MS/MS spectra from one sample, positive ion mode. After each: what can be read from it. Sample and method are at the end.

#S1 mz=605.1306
Dominant, over 50%:
297.0397 [C16H9O6+] 423.0713 [C22H15O9+] 153.0184 [C7H5O4+]
Intermediate, 10 to 50%:
271.0603 [C15H11O5+] 269.0446 [C15H9O5+]
Minor, up to 10%:
317.0300 [C15H9O8+] 231.0654 [C13H11O4+] 435.1078 [C24H19O8+] 461.0873 [C25H17O9+]
-> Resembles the [M+H]+ spectrum of Kolaflavanone (COc1ccc(C2Oc3c(c(O)cc(O)c3C3C(=O)c4c(O)cc(O)cc4OC3c3ccc(O)cc3)C(=O)C2O)cc1O, m/z 589.1341); the precursor differs by +O. Likely C31H24O13, observed as [M+H]+. Suggests an extra oxygen (hydroxylated or oxidized form). Eluted at 5.5 min.

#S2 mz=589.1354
Dominant, over 50%:
297.0397 [C16H9O6+] 423.0711 [C22H15O9+]
Intermediate, 10 to 50%:
271.0604 [C15H11O5+ (*C1C(=O)c2c(O)cc(O)cc2OC1c1ccc(O)cc1)] 153.0184 [C7H5O4+] 269.0447 [C15H9O5+]
Minor, up to 10%:
419.1125 [C24H19O7+] 231.0657 [C13H11O4+] 333.6957 317.0297 [C15H9O8+] 333.6516 420.9057
-> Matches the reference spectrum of Kolaflavanone. Formula C31H24O12, ion [M+H]+, structure C1(=O)c2c(O)cc(O)cc2OC(c2ccc(O)cc2)C1c1c(O)cc(O)c2c1OC(c1ccc(OC)c(O)c1)C(O)C2=O. Regioisomers cannot be ruled out by MS2. Belongs to Phenylpropanoids and polyketides / Flavonoids. Eluted at 6.0 min.

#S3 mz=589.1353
Dominant, over 50%:
153.0184 [C7H5O4+]
Intermediate, 10 to 50%:
297.0399 [C16H9O6+] 423.0706 [C22H15O9+] 271.0602 [C15H11O5+]
Minor, up to 10%:
231.0648 [C13H11O4+] 437.1246 317.0301 [C15H9O8+] 269.0451 [C15H9O5+] 333.6787 463.1031
-> C31H24O12, [M+H]+: Kolaflavanone or an isomer (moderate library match). COc1ccc(C2Oc3c(c(O)cc(O)c3C3C(=O)c4c(O)cc(O)cc4OC3c3ccc(O)cc3)C(=O)C2O)cc1O. Belongs to Phenylpropanoids and polyketides > Flavonoids. Eluted at 6.1 min.

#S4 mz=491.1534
Dominant, over 50%:
491.1527 [C22H28NaO11+ precursor] 205.0475 [C9H10NaO4+] 266.0767 [C11H15NaO6+•]
Intermediate, 10 to 50%:
267.0844 [C11H16NaO6+]
Minor, up to 10%:
333.6647 270.9697 [C7H4NaO10+] 420.8827 82.9317 399.1021 421.1141 461.1393 319.0330 212.2592
-> C22H28NaO11+; most likely C22H28O11 as [M+Na]+. No structure assigned. Estimated probability 0.97. Eluted at 4.1 min.
Structure candidates for C22H28O11 [M+Na]+, most likely first: COc1cc(C(=O)C(CO)Oc2c(OC)cc(C(O)C(O)CO)cc2OC)cc(OC)c1O (in silico): 19%; not listed: 81%

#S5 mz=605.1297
Dominant, over 50%:
297.0396 [C16H9O6+] 423.0711 [C22H15O9+] 153.0184 [C7H5O4+]
Intermediate, 10 to 50%:
271.0603 [C15H11O5+] 269.0446 [C15H9O5+]
Minor, up to 10%:
333.6550 317.0290 [C15H9O8+] 461.0921 231.0655 [C13H11O4+] 435.1074 [C24H19O8+] 511.3925 453.6715 505.0363 482.3911
-> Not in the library, but it fragments like Kolaflavanone (COc1ccc(C2Oc3c(c(O)cc(O)c3C3C(=O)c4c(O)cc(O)cc4OC3c3ccc(O)cc3)C(=O)C2O)cc1O) offset by +15.9949 = +O. That gives C31H24O13 ([M+H]+). Probably an extra oxygen (hydroxylated or oxidized form); the site is not known. The link is tentative. Eluted at 4.4 min.

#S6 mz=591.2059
Dominant, over 50%:
429.1526 [C21H26NaO8+] 234.0866 [C11H15NaO4+•] 591.2045 [C27H36NaO13+ precursor]
Intermediate, 10 to 50%:
333.6561
Minor, up to 10%:
217.0472 [C10H10NaO4+] 420.8937 235.0942 [C11H16NaO4+] 379.1003 [C16H20NaO9+] 399.1421 [C20H24NaO7+] 82.9331 555.3048 270.9767 363.1021 504.7931 455.2789 145.0613 78.0873 128.0015
-> C27H36NaO13+; most likely C27H36O13 as [M+Na]+. No structure assigned. Likely class: Organooxygen compounds. Estimated probability 0.97. Eluted at 4.4 min.
Structure candidates for C27H36O13 [M+Na]+, most likely first: COc1cc(C(=O)C(CO)Oc2c(OC)cc(CCCO)cc2OC)ccc1OC1OC(CO)C(O)C(O)C1O (in silico): 19%; not listed: 81%

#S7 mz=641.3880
Dominant, over 50%:
86.0970 [C5H12N+] 510.2925 [C24H40N5O7+] 326.1704 [C15H24N3O5+] 623.3785 [C30H51N6O8+] 338.2079 [C17H28N3O4+]
Intermediate, 10 to 50%:
409.2430 439.2547 [C21H35N4O6+] 243.1338 [C11H19N2O4+] 298.2131 [C15H28N3O3+] 344.1819 [C15H26N3O6+] 231.0972 [C9H15N2O5+] 215.1395 [C10H19N2O3+] 641.3852 [C30H53N6O9+ precursor] 185.1283 [C9H17N2O2+] 397.2094 [C18H29N4O6+] 268.1656 [C13H22N3O3+] 227.1755 [C12H23N2O2+] 415.2175 [C18H31N4O7+] 528.3016 [C24H42N5O8+] 613.3922 [C29H53N6O8+] 333.7181 492.2816 [C24H38N5O6+]
-> C30H53N6O9+; most likely C30H52N6O9 as [M+H]+. No structure assigned. Likely class: Carboxylic acids and derivatives. Estimated probability 0.99. Eluted at 6.2 min.

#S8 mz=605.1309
Dominant, over 50%:
297.0396 [C16H9O6+] 153.0184 [C7H5O4+] 423.0712 [C22H15O9+]
Intermediate, 10 to 50%:
271.0602 [C15H11O5+] 269.0445 [C15H9O5+] 231.0657 [C13H11O4+]
Minor, up to 10%:
317.0294 [C15H9O8+] 435.1087 [C24H19O8+] 420.7458 107.0495 [C7H7O+] 244.3080 550.8671 569.1089 [C31H21O11+] 596.5836 66.8809 74.9367
-> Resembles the [M+H]+ spectrum of Kolaflavanone (COc1ccc(C2Oc3c(c(O)cc(O)c3C3C(=O)c4c(O)cc(O)cc4OC3c3ccc(O)cc3)C(=O)C2O)cc1O, m/z 589.1341); the precursor differs by +O. Formula C31H24O13, [M+H]+. Reads as an extra oxygen (hydroxylated or oxidized form). The formula is firmer than the structure. Eluted at 5.6 min.

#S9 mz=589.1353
Dominant, over 50%:
153.0184 [C7H5O4+] 297.0396 [C16H9O6+]
Intermediate, 10 to 50%:
423.0710 [C22H15O9+] 271.0610 [C15H11O5+] 269.0452 [C15H9O5+]
Minor, up to 10%:
437.1260 333.6841 333.7206 420.9059 317.0280 [C15H9O8+] 193.0505 231.0662 [C13H11O4+] 420.9616 58.9592 233.9037
-> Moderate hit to Kolaflavanone, COc1ccc(C2Oc3c(c(O)cc(O)c3C3C(=O)c4c(O)cc(O)cc4OC3c3ccc(O)cc3)C(=O)C2O)cc1O; C31H24O12 as [M+H]+. The formula is firmer than the structure. (Flavonoids). Eluted at 6.1 min.

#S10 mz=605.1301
Dominant, over 50%:
297.0396 [C16H9O6+] 423.0714 [C22H15O9+] 153.0184 [C7H5O4+]
Intermediate, 10 to 50%:
271.0603 [C15H11O5+] 269.0445 [C15H9O5+]
Minor, up to 10%:
317.0300 [C15H9O8+] 231.0653 [C13H11O4+] 435.1087 [C24H19O8+]
-> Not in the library, but it fragments like Kolaflavanone (COc1ccc(C2Oc3c(c(O)cc(O)c3C3C(=O)c4c(O)cc(O)cc4OC3c3ccc(O)cc3)C(=O)C2O)cc1O) offset by +15.9949 = +O. Ion C31H25O13+, neutral C31H24O13. Most simply an extra oxygen (hydroxylated or oxidized form), position undetermined. Eluted at 5.6 min.

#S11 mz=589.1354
Dominant, over 50%:
297.0396 [C16H9O6+] 423.0712 [C22H15O9+]
Intermediate, 10 to 50%:
271.0603 [C15H11O5+ (*C1C(=O)c2c(O)cc(O)cc2OC1c1ccc(O)cc1)] 153.0184 [C7H5O4+] 269.0447 [C15H9O5+]
Minor, up to 10%:
419.1135 [C24H19O7+] 231.0650 [C13H11O4+] 317.0294 [C15H9O8+] 417.0965
-> Putatively Kolaflavanone (C31H24O12, [M+H]+): COc1ccc(C2Oc3c(c(O)cc(O)c3C3C(=O)c4c(O)cc(O)cc4OC3c3ccc(O)cc3)C(=O)C2O)cc1O A positional isomer or stereoisomer could give the same spectrum. Class: Flavonoids. Eluted at 6.0 min.

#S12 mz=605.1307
Dominant, over 50%:
297.0397 [C16H9O6+] 423.0712 [C22H15O9+] 153.0184 [C7H5O4+]
Intermediate, 10 to 50%:
271.0603 [C15H11O5+] 269.0444 [C15H9O5+]
Minor, up to 10%:
317.0286 [C15H9O8+] 231.0652 [C13H11O4+] 435.1109 333.6538
-> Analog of Kolaflavanone (COc1ccc(C2Oc3c(c(O)cc(O)c3C3C(=O)c4c(O)cc(O)cc4OC3c3ccc(O)cc3)C(=O)C2O)cc1O); mass difference +15.9949, +O. So [M+H]+ of C31H24O13. Most simply an extra oxygen (hydroxylated or oxidized form), position undetermined. Eluted at 5.5 min.

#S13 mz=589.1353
Dominant, over 50%:
297.0395 [C16H9O6+] 423.0711 [C22H15O9+]
Intermediate, 10 to 50%:
271.0601 [C15H11O5+ (*C1C(=O)c2c(O)cc(O)cc2OC1c1ccc(O)cc1)] 153.0185 [C7H5O4+] 269.0453 [C15H9O5+]
Minor, up to 10%:
419.1129 [C24H19O7+] 317.0305 [C15H9O8+] 333.6608 231.0652 [C13H11O4+] 417.0979 445.0943
-> Putatively Kolaflavanone (C31H24O12, [M+H]+): c1(C2Oc3c(c(O)cc(O)c3C3C(=O)c4c(O)cc(O)cc4OC3c3ccc(O)cc3)C(=O)C2O)ccc(OC)c(O)c1. Class: Phenylpropanoids and polyketides / Flavonoids. Eluted at 6.0 min.

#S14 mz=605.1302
Dominant, over 50%:
297.0398 [C16H9O6+] 423.0714 [C22H15O9+] 153.0184 [C7H5O4+]
Intermediate, 10 to 50%:
271.0603 [C15H11O5+] 269.0443 [C15H9O5+]
Minor, up to 10%:
317.0297 [C15H9O8+] 231.0660 [C13H11O4+] 435.1086 [C24H19O8+]
-> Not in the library, but it fragments like Kolaflavanone (COc1ccc(C2Oc3c(c(O)cc(O)c3C3C(=O)c4c(O)cc(O)cc4OC3c3ccc(O)cc3)C(=O)C2O)cc1O) offset by +15.9949 = +O. So [M+H]+ of C31H24O13. Likely change: an extra oxygen (hydroxylated or oxidized form). The formula is firmer than the structure. Eluted at 5.6 min.

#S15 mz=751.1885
Dominant, over 50%:
423.0712 [C22H15O9+] 297.0395 [C16H9O6+] 153.0185 [C7H5O4+]
Intermediate, 10 to 50%:
271.0605 [C15H11O5+]
Minor, up to 10%:
419.1129 [C24H19O7+] 417.0983 [C24H17O7+] 231.0647 [C13H11O4+] 571.1199 85.0289 [C4H5O2+] 746.4742 269.0456 [C15H9O5+] 445.0929 82.9375 270.9471
-> C37H35O17+; most likely C37H34O17 as [M+H]+. No structure assigned. Likely class: Flavonoids. Estimated probability 0.92. Eluted at 5.0 min.

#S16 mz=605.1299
Dominant, over 50%:
297.0397 [C16H9O6+] 423.0713 [C22H15O9+] 153.0184 [C7H5O4+]
Intermediate, 10 to 50%:
271.0603 [C15H11O5+] 269.0446 [C15H9O5+]
Minor, up to 10%:
317.0296 [C15H9O8+] 231.0654 [C13H11O4+] 435.1078 [C24H19O8+] 461.0872 [C25H17O9+]
-> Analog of Kolaflavanone (COc1ccc(C2Oc3c(c(O)cc(O)c3C3C(=O)c4c(O)cc(O)cc4OC3c3ccc(O)cc3)C(=O)C2O)cc1O); mass difference +15.9949, +O. Likely C31H24O13, observed as [M+H]+. Probably an extra oxygen (hydroxylated or oxidized form); the site is not known. Eluted at 5.6 min.

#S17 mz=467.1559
Dominant, over 50%:
155.0704 [C8H11O3+] 181.0497 [C9H9O4+]
Intermediate, 10 to 50%:
225.0761 [C11H13O5+] 208.0739 [C11H12O4+•] 226.0837 [C11H14O5+•] 153.0545 [C8H9O3+] 140.0472 [C7H8O3+•] 241.0712 [C11H13O6+]
Minor, up to 10%:
267.0865 [C13H15O6+] 123.0443 [C7H7O2+] 193.0501 [C10H9O4+] 420.8406 305.0554 420.7864 153.0185 [C7H5O4+] 207.0644 [C11H11O4+] 327.1910 383.1946 273.2063 209.0459 124.1270 54.9478
-> C22H27O11+; most likely C22H26O11 as [M+H]+. No structure assigned. Likely class: Organooxygen compounds. Estimated probability 0.95. Eluted at 4.6 min.

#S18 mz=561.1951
Dominant, over 50%:
561.1946 [C26H34NaO12+ precursor]
Intermediate, 10 to 50%:
366.1287 [C16H23NaO8+•] 531.1824 [C25H32NaO11+]
Minor, up to 10%:
337.1250 [C15H22NaO7+] 152.9820 274.1390 88.9899
-> C26H34NaO12+; most likely C26H34O12 as [M+Na]+. No structure assigned. Estimated probability 0.92. Eluted at 4.5 min.
Structure candidates for C26H34O12 [M+Na]+, most likely first: COc1cc(C(=O)C(CO)Oc2ccc(CCCOC3OC(CO)C(O)C(O)C3O)cc2OC)ccc1O (in silico): 14%; not listed: 86%

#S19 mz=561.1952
Dominant, over 50%:
561.1943 [C26H34NaO12+ precursor]
Intermediate, 10 to 50%:
366.1290 [C16H23NaO8+•] 531.1851 [C25H32NaO11+]
Minor, up to 10%:
159.0413 [C8H8NaO2+] 365.1213 [C16H22NaO8+] 337.1272 493.9679 103.0885 242.8207 367.1385 125.9119 91.0306 57.0277
-> C26H34NaO12+; most likely C26H34O12 as [M+Na]+. No structure assigned. Estimated probability 0.94. Eluted at 4.5 min.
Structure candidates for C26H34O12 [M+Na]+, most likely first: COc1cc(C(=O)C(CO)Oc2ccc(CCCOC3OC(CO)C(O)C(O)C3O)cc2OC)ccc1O (in silico): 14%; not listed: 86%

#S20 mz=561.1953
Dominant, over 50%:
399.1416 [C20H24NaO7+] 561.1953 [C26H34NaO12+ precursor]
Intermediate, 10 to 50%:
369.1317
Minor, up to 10%:
204.0761 333.6603 420.8200 381.1299 [C20H22NaO6+] 82.9309 181.9865 461.3467 358.3825 156.0207 214.1133 270.9672
-> C26H34NaO12+; most likely C26H34O12 as [M+Na]+. No structure assigned. Estimated probability 0.96. Eluted at 4.3 min.
Structure candidates for C26H34O12 [M+Na]+, most likely first: COc1cc(CCCO)ccc1OC(CO)C(=O)c1ccc(OC2OC(CO)C(O)C(O)C2O)c(OC)c1 (in silico): 14%; not listed: 86%

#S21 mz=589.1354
Dominant, over 50%:
153.0184 [C7H5O4+]
Intermediate, 10 to 50%:
297.0399 [C16H9O6+] 423.0710 [C22H15O9+] 271.0604 [C15H11O5+]
Minor, up to 10%:
437.1240 269.0448 [C15H9O5+] 333.6645 231.0660 [C13H11O4+] 193.0500 317.0287 [C15H9O8+]
-> Tentative: Kolaflavanone (C31H24O12, [M+H]+), COc1ccc(C2Oc3c(c(O)cc(O)c3C3C(=O)c4c(O)cc(O)cc4OC3c3ccc(O)cc3)C(=O)C2O)cc1O, or a close isomer. Compound class: Phenylpropanoids and polyketides > Flavonoids. Eluted at 6.1 min.

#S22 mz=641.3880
Dominant, over 50%:
86.0970 [C5H12N+] 510.2928 [C24H40N5O7+] 326.1714 [C15H24N3O5+] 623.3762 [C30H51N6O8+] 338.2077 [C17H28N3O4+]
Intermediate, 10 to 50%:
344.1822 [C15H26N3O6+] 243.1342 [C11H19N2O4+] 215.1390 [C10H19N2O3+] 409.2448 231.0977 [C9H15N2O5+] 185.1289 [C9H17N2O2+] 439.2553 [C21H35N4O6+] 298.2118 [C15H28N3O3+] 227.1755 [C12H23N2O2+] 397.2073 [C18H29N4O6+] 268.1656 [C13H22N3O3+] 381.2497 641.3890 [C30H53N6O9+ precursor] 528.3047 253.1907 [C14H25N2O2+] 492.2821 [C24H38N5O6+] 197.1284 [C10H17N2O2+]
-> C30H53N6O9+; most likely C30H52N6O9 as [M+H]+. No structure assigned. Likely class: Carboxylic acids and derivatives. Estimated probability 0.99. Eluted at 6.2 min.

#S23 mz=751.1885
Dominant, over 50%:
423.0713 [C22H15O9+] 297.0396 [C16H9O6+] 153.0185 [C7H5O4+]
Intermediate, 10 to 50%:
271.0617 [C15H11O5+] 419.1115 [C24H19O7+]
Minor, up to 10%:
269.0450 [C15H9O5+] 271.0875 445.0916 [C25H17O8+] 571.1295 [C24H27O16+] 333.6516 438.5219 117.0163 333.7486 113.0910 62.0444 53.0313
-> C37H35O17+; most likely C37H34O17 as [M+H]+. No structure assigned. Likely class: Flavonoids. Estimated probability 0.91. Eluted at 5.0 min.

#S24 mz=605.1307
Dominant, over 50%:
297.0396 [C16H9O6+] 423.0715 [C22H15O9+] 153.0185 [C7H5O4+]
Intermediate, 10 to 50%:
271.0606 [C15H11O5+] 269.0447 [C15H9O5+] 317.0305 [C15H9O8+]
Minor, up to 10%:
231.0655 [C13H11O4+] 435.1063 [C24H19O8+] 107.0494
-> C31H25O13+; most likely C31H24O13 as [M+H]+. No structure assigned. Likely class: Flavonoids. Estimated probability 0.98. Eluted at 5.6 min.
Structure candidates for C31H24O13 [M+H]+, most likely first: COc1c(O)cc(C2Oc3c(c(O)cc(O)c3C3C(=O)c4c(O)cc(O)cc4OC3c3ccc(O)cc3)C(=O)C2O)cc1O (in silico): 14%; COc1cc(C2Oc3c(c(O)cc(O)c3C3C(=O)c4c(O)cc(O)cc4OC3c3ccc(O)cc3)C(=O)C2O)cc(O)c1O (in silico): 4%; Taiwaniaflavone, COc1ccc(C2Oc3cc(O)cc(O)c3C(=O)C2c2c(O)cc(O)c3c2OC(c2ccc(O)c(O)c2)C(O)C3=O)cc1O: 3%; not listed: 79%

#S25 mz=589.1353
Dominant, over 50%:
297.0397 [C16H9O6+] 423.0717 [C22H15O9+]
Intermediate, 10 to 50%:
153.0186 [C7H5O4+] 271.0602 [C15H11O5+] 333.6674 420.8586 269.0450 [C15H9O5+]
Minor, up to 10%:
419.1173 271.0150 587.0807 507.4475 86.0508 71.9106
-> Level 3: C31H24O12 | [M+H]+ | Kolaflavanone or isomer | c1(O)cc(O)c(C2C(=O)c3c(O)cc(O)cc3OC2c2ccc(O)cc2)c2c1C(=O)C(O)C(c1ccc(OC)c(O)c1)O2. Belongs to Phenylpropanoids and polyketides / Flavonoids. Eluted at 6.0 min.

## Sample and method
Source: Harpagophytum procumbens
MS platform: Orbitrap Fusion
Material: stem
Setting: botanical garden, adult live plants
Project: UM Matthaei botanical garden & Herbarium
Tags: Plant peptides
